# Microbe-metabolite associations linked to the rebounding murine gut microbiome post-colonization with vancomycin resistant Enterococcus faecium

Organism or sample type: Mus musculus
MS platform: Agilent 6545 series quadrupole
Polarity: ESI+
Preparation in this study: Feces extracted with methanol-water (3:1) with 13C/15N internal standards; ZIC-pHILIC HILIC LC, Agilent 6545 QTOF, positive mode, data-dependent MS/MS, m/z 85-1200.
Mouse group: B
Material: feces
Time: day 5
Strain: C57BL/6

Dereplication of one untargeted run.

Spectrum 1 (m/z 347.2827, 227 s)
> (95.0855,999) "C7H11+"
> (81.0699,899) "C6H9+"
> (279.2321,625) "C18H31O2+ (loss of CH8O3)"
> (109.1001,539) "C8H13+"
> (67.0537,450) "C5H7+"
> (121.1008,329) "C9H13+"
> (113.0954,327) "C7H13O+"
> (261.2208,320) "C18H29O+ (loss of CH10O4)"
> (137.1319,299) "C10H17+"
> (107.0847,280) "C8H11+"
> (123.1168,275) "C9H15+"
> (280.2353,272)
> (85.1001,229) "C6H13+"
> (99.0796,222) "C6H11O+"
Annotation: Likely formula C19H38O5 ([M+H]+, ion C19H39O5+). Class: Fatty Acyls. Estimated probability 0.95.
Candidates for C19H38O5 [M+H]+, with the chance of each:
  0.30 methyl (9S,12S,13S)-9,12,13-trihydroxyoctadecanoate, CCCCCC(O)C(O)CCC(O)CCCCCCCC(=O)OC
  0.05 methyl 9,10,13-trihydroxyoctadecanoate, CCCCCC(O)CCC(O)C(O)CCCCCCCC(=O)OC
  0.03 methyl 9,10,12-trihydroxyoctadecanoate, CCCCCCC(O)CC(O)C(O)CCCCCCCC(=O)OC
  0.03 CCCCCC(O)C(O)CC(O)CCCCCCCCC(=O)OC (in silico)
  0.59 something else

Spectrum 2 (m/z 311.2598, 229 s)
> (95.0854,999) "C7H11+"
> (81.0695,509) "C6H9+"
> (67.0539,481) "C5H7+"
> (152.1062,424)
> (109.1006,348) "C8H13+"
> (85.0998,331)
> (69.0705,326) "C5H9+"
> (43.0540,310) "C3H7+"
> (123.1151,307)
> (133.1005,279) "C10H13+ (loss of C9H22O3)"
> (166.1221,278)
> (121.1012,273) "C9H13+ (loss of C10H22O3)"
> (83.0853,258) "C6H11+"
> (93.0699,242) "C7H9+"
Annotation: Composition C19H35O3+; not identified further. Estimated probability 1.00.

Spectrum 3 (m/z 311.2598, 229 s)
> (67.0541,999) "C5H7+"
> (81.0695,547) "C6H9+"
> (55.0538,443) "C4H7+"
> (95.0852,381) "C7H11+"
> (43.0541,314)
> (41.0378,258) "C3H5+"
> (69.0690,257) "C5H9+"
> (83.0855,244) "C6H11+"
> (93.0681,238)
> (55.0180,231) "C3H3O+"
> (57.0702,198) "C4H9+"
> (79.0539,193) "C6H7+"
> (43.0169,189) "C2H3O+"
> (107.0840,169)
Annotation: Level 3: related to the [M+H]+ ion of 1,2-dihydroxyheptadec-16-en-4-yl acetate, C=CCCCCCCCCCCCC(CC(O)CO)OC(C)=O, with -H2O (-18.0106 Da). Ion formula C19H35O3+. The formula is firmer than the structure.

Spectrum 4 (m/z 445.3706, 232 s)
> (427.3569,999) "C29H47O2+ (loss of H2O)"
> (445.3674,763) "C29H49O3+ (precursor)"
> (165.0903,562) "C10H13O2+"
> (428.3636,94)
> (149.0961,75) "C10H13O+"
> (205.1222,72) "C13H17O2+"
> (427.3082,62)
> (307.2994,43) "C21H39O+ (loss of C8H10O2)"
Annotation: Composition C29H49O3+; not identified further. Class: Prenol lipids. Estimated probability 1.00.

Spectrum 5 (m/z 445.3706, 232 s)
> (165.0909,999) "C10H13O2+"
> (427.3574,289) "C29H47O2+ (loss of H2O)"
> (149.0955,243) "C10H13O+"
> (205.1218,209) "C13H17O2+"
> (69.0697,165) "C5H9+"
> (83.0852,138) "C6H11+"
> (428.3658,137)
> (97.1005,124) "C7H13+"
> (445.3680,120) "C29H49O3+ (precursor)"
> (95.0851,112) "C7H11+"
> (139.0744,107) "C8H11O2+"
> (71.0855,106) "C5H11+"
> (57.0696,103) "C4H9+"
> (111.1156,92)
Annotation: Composition C29H49O3+; not identified further. Class: Prenol lipids. Estimated probability 1.00.
